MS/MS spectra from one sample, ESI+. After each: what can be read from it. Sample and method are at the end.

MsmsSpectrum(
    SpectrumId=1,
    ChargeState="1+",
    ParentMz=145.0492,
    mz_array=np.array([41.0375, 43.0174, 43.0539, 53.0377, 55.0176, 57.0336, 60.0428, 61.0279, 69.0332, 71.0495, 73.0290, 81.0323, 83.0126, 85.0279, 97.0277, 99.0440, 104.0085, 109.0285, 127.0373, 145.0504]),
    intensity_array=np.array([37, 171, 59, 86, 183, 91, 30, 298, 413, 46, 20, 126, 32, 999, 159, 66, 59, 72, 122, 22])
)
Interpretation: Ion formula C6H9O4+; adduct and structure open. Estimated probability 1.00. Retention 0.4 min.
Peak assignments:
  145.0504 = C6H9O4+ precursor
  127.0373 = C6H7O3+
  109.0285 = C6H5O2+
  99.0440 = C5H7O2+
  97.0277 = C5H5O2+
  85.0279 = C4H5O2+
  81.0323 = C5H5O+
  71.0495 = C4H7O+
  69.0332 = C4H5O+
  61.0279 = C2H5O2+
  57.0336 = C3H5O+
  55.0176 = C3H3O+
  53.0377 = C4H5+
  43.0539 = C3H7+
  43.0174 = C2H3O+

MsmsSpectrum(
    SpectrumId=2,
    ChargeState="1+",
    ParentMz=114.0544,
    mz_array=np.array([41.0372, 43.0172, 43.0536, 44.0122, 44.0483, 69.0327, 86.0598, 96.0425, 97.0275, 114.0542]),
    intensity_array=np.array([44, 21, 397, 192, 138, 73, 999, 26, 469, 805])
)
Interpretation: Ion formula C5H8NO2+; adduct and structure open. Estimated probability 0.99. Retention 0.5 min.
Peak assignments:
  114.0542 = C5H8NO2+ precursor
  97.0275 = C5H5O2+
  86.0598 = C4H8NO+
  69.0327 = C4H5O+
  44.0483 = C2H6N+
  44.0122 = CH2NO+
  43.0536 = C3H7+
  41.0372 = C3H5+

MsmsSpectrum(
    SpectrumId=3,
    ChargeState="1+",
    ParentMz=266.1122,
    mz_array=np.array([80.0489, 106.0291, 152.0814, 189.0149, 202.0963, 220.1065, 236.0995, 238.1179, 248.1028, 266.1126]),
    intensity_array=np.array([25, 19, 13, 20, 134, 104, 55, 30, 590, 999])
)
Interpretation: Ion formula C12H16N3O4+; adduct and structure open. Estimated probability 0.99. Retention 0.6 min.
Peak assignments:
  266.1126 = C12H16N3O4+ precursor
  248.1028 = C12H14N3O3+
  238.1179 = C11H16N3O3+
  220.1065 = C11H14N3O2+
  202.0963 = C11H12N3O+
  80.0489 = C5H6N+

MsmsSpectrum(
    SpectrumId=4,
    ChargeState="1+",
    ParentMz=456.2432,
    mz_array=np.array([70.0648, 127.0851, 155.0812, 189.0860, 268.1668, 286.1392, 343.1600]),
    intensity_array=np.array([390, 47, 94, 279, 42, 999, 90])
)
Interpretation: Ion C20H34N5O7+, likely [M+H]+ of C20H33N5O7; structure open. Likely class: Polypeptides. Estimated probability 0.91. Retention 0.6 min.
Peak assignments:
  343.1600 = C14H23N4O6+
  286.1392 = C12H20N3O5+
  189.0860 = C7H13N2O4+
  155.0812 = C7H11N2O2+
  70.0648 = C4H8N+

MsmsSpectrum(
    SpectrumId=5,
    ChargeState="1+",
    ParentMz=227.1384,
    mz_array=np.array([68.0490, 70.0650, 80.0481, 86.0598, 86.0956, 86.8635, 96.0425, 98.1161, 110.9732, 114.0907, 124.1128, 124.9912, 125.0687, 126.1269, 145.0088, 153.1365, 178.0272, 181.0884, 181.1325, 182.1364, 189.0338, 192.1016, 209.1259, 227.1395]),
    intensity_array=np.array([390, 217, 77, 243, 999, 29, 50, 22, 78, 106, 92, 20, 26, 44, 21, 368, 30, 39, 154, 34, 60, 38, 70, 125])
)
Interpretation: Ion C11H19N2O3+, likely [M+H]+ of C11H18N2O3; structure open. Likely class: Carboxylic acids and derivatives. Estimated probability 0.97. Retention 0.9 min.
Peak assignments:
  227.1395 = C11H19N2O3+ precursor
  209.1259 = C11H17N2O2+
  181.1325 = C10H17N2O+
  153.1365 = C9H17N2+
  126.1269 = C8H16N+
  124.1128 = C8H14N+
  114.0907 = C6H12NO+
  96.0425 = C5H6NO+
  86.0956 = C5H12N+
  86.0598 = C4H8NO+
  80.0481 = C5H6N+
  70.0650 = C4H8N+
  68.0490 = C4H6N+
Ranked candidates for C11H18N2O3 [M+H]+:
  CC(C)CC1NC(=O)C2C(O)CCN2C1=O: 29%
  CC(C)CC1N=C(O)C2CCC(O)N2C1=O: 15%
  cyclo(L-Leu-L-4-Hyp), CC(C)CC1NC(=O)C2CC(O)CN2C1=O: 14%
  CCC(C)C1NC(=O)C2C(O)CCN2C1=O: 5%
  cyclo(2-Hydroxy-Pro-Leu), CC(C)CC1NC(=O)C2(O)CCCN2C1=O: 5%
  other: 32%

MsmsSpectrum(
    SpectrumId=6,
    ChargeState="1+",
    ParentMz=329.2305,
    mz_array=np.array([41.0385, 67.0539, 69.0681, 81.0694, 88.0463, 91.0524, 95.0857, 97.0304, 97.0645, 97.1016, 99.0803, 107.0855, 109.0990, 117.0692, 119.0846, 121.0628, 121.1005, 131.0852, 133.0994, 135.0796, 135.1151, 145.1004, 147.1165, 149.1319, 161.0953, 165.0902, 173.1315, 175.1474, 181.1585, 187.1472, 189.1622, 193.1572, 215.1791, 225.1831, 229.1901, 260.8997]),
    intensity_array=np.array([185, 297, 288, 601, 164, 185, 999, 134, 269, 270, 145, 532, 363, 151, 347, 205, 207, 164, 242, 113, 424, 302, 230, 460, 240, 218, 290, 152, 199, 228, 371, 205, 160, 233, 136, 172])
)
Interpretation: Best ion formula, uncertain: C18H33O5+. Estimated probability 0.74. Retention 2.5 min.
Peak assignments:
  225.1831 = C14H25O2+
  215.1791 = C16H23+
  193.1572 = C13H21O+
  181.1585 = C12H21O+
  175.1474 = C13H19+
  173.1315 = C13H17+
  165.0902 = C10H13O2+
  161.0953 = C11H13O+
  149.1319 = C11H17+
  147.1165 = C11H15+
  145.1004 = C11H13+
  135.1151 = C10H15+
  135.0796 = C9H11O+
  133.0994 = C10H13+
  131.0852 = C10H11+
  121.1005 = C9H13+
  121.0628 = C8H9O+
  119.0846 = C9H11+
  117.0692 = C9H9+
  109.0990 = C8H13+
  107.0855 = C8H11+
  99.0803 = C6H11O+
  97.1016 = C7H13+
  97.0645 = C6H9O+
  95.0857 = C7H11+
  91.0524 = C7H7+
  81.0694 = C6H9+
  69.0681 = C5H9+
  67.0539 = C5H7+
  41.0385 = C3H5+

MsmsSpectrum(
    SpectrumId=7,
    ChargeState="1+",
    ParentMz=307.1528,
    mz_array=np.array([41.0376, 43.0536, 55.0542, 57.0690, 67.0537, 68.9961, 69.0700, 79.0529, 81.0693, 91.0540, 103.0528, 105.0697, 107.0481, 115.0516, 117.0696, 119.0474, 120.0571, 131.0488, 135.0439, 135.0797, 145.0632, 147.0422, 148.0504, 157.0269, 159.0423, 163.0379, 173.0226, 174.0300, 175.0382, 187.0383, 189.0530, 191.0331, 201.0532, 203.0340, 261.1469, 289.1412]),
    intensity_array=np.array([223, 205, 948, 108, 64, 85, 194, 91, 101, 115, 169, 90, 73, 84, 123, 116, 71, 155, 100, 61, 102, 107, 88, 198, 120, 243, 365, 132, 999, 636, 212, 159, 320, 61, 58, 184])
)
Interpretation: Ion C17H23O5+, likely [M+H]+ of C17H22O5; structure open. Estimated probability 0.93. Retention 2.5 min.
Peak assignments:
  289.1412 = C17H21O4+
  261.1469 = C16H21O3+
  191.0331 = C10H7O4+
  189.0530 = C11H9O3+
  175.0382 = C10H7O3+
  163.0379 = C9H7O3+
  159.0423 = C10H7O2+
  147.0422 = C9H7O2+
  145.0632 = C10H9O+
  135.0797 = C9H11O+
  135.0439 = C8H7O2+
  131.0488 = C9H7O+
  119.0474 = C8H7O+
  117.0696 = C9H9+
  107.0481 = C7H7O+
  105.0697 = C8H9+
  103.0528 = C8H7+
  91.0540 = C7H7+
  81.0693 = C6H9+
  79.0529 = C6H7+
  69.0700 = C5H9+
  68.9961 = C3HO2+
  67.0537 = C5H7+
  57.0690 = C4H9+
  55.0542 = C4H7+
  43.0536 = C3H7+
  41.0376 = C3H5+
Ranked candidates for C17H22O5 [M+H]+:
  CCCCCCCC1CC2=CC(=O)C(C(=O)O)=C(O)C2=CO1: 15%
  other: 85%

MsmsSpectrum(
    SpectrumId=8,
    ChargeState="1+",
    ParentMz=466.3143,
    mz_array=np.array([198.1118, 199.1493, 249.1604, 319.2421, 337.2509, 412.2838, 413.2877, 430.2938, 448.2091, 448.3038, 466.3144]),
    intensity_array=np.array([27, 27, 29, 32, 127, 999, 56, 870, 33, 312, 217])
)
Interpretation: Putatively glycocholic acid (C26H43NO6, [M+H]+): OC1CCC2(C)C(C1)CC(O)C1C2CC(O)C2(C)C(C(C)CCC(=O)NCC(=O)O)CCC12 Isomers are not excluded. Compound class: Lipids and lipid-like molecules / Steroids and steroid derivatives. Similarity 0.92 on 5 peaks. Retention 2.6 min.
Peak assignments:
  466.3144 = C26H44NO6+ precursor
  448.3038 = C26H42NO5+
  430.2938 = C26H40NO4+
  412.2838 = C26H38NO3+
  337.2509 = C24H33O+
  319.2421 = C24H31+

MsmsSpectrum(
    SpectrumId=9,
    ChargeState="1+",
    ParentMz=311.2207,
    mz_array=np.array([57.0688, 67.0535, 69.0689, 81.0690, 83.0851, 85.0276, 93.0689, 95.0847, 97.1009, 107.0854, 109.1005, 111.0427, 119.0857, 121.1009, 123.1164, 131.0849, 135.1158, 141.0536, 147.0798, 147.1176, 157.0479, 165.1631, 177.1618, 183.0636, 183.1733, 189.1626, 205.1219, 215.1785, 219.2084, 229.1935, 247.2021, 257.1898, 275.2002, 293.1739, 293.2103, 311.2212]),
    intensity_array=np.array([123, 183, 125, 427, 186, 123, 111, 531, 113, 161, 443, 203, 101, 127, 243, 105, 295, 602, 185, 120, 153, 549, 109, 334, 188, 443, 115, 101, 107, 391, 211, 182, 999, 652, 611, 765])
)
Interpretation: Ion formula C18H31O4+; adduct and structure open. Estimated probability 0.97. Retention 2.6 min.
Peak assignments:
  311.2212 = C18H31O4+ precursor
  293.2103 = C18H29O3+
  275.2002 = C18H27O2+
  257.1898 = C18H25O+
  247.2021 = C17H27O+
  229.1935 = C17H25+
  219.2084 = C16H27+
  215.1785 = C16H23+
  189.1626 = C14H21+
  183.1733 = C12H23O+
  183.0636 = C9H11O4+
  177.1618 = C13H21+
  165.1631 = C12H21+
  157.0479 = C7H9O4+
  147.1176 = C11H15+
  147.0798 = C10H11O+
  141.0536 = C7H9O3+
  135.1158 = C10H15+
  131.0849 = C10H11+
  123.1164 = C9H15+
  121.1009 = C9H13+
  119.0857 = C9H11+
  111.0427 = C6H7O2+
  109.1005 = C8H13+
  107.0854 = C8H11+
  97.1009 = C7H13+
  95.0847 = C7H11+
  93.0689 = C7H9+
  85.0276 = C4H5O2+
  83.0851 = C6H11+
  81.0690 = C6H9+
  69.0689 = C5H9+
  67.0535 = C5H7+
  57.0688 = C4H9+

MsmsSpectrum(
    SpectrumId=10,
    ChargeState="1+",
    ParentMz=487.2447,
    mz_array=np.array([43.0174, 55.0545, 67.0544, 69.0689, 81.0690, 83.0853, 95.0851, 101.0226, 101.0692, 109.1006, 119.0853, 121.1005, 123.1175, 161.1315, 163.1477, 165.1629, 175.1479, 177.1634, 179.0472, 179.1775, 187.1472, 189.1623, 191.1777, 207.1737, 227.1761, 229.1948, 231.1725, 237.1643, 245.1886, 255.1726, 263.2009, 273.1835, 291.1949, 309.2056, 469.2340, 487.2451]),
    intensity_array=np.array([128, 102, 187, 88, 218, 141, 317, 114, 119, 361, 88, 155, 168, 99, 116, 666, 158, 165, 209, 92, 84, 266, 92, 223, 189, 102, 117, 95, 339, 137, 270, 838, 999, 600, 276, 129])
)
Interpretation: Ion formula C26H40KO6+; adduct and structure open. This ion alone may not settle the call. Estimated probability 0.92. Retention 2.6 min.
Peak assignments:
  487.2451 = C26H40KO6+ precursor
  469.2340 = C26H38KO5+
  309.2056 = C18H29O4+
  291.1949 = C18H27O3+
  273.1835 = C18H25O2+
  263.2009 = C17H27O2+
  245.1886 = C17H25O+
  237.1643 = C18H21+
  231.1725 = C16H23O+
  229.1948 = C17H25+
  227.1761 = C17H23+
  207.1737 = C14H23O+
  191.1777 = C14H23+
  189.1623 = C14H21+
  187.1472 = C14H19+
  179.1775 = C13H23+
  177.1634 = C13H21+
  175.1479 = C13H19+
  165.1629 = C12H21+
  163.1477 = C12H19+
  161.1315 = C12H17+
  123.1175 = C9H15+
  121.1005 = C9H13+
  119.0853 = C9H11+
  109.1006 = C8H13+
  101.0226 = C4H5O3+
  95.0851 = C7H11+
  83.0853 = C6H11+
  81.0690 = C6H9+
  69.0689 = C5H9+
  67.0544 = C5H7+
  55.0545 = C4H7+
  43.0174 = C2H3O+

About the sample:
Species: Penicillium atrosanguineum
MS platform: 6545 Q-TOF LC/MS
Preparation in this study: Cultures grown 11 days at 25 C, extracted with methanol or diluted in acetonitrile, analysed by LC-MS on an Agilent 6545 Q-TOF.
Strain: 34669
Extract: methanol 1:1
Medium: MEA
Time: 11 days
Genotype: wild type
Study: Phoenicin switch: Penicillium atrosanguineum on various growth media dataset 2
Keywords: Penicillium, phoenicin
Repository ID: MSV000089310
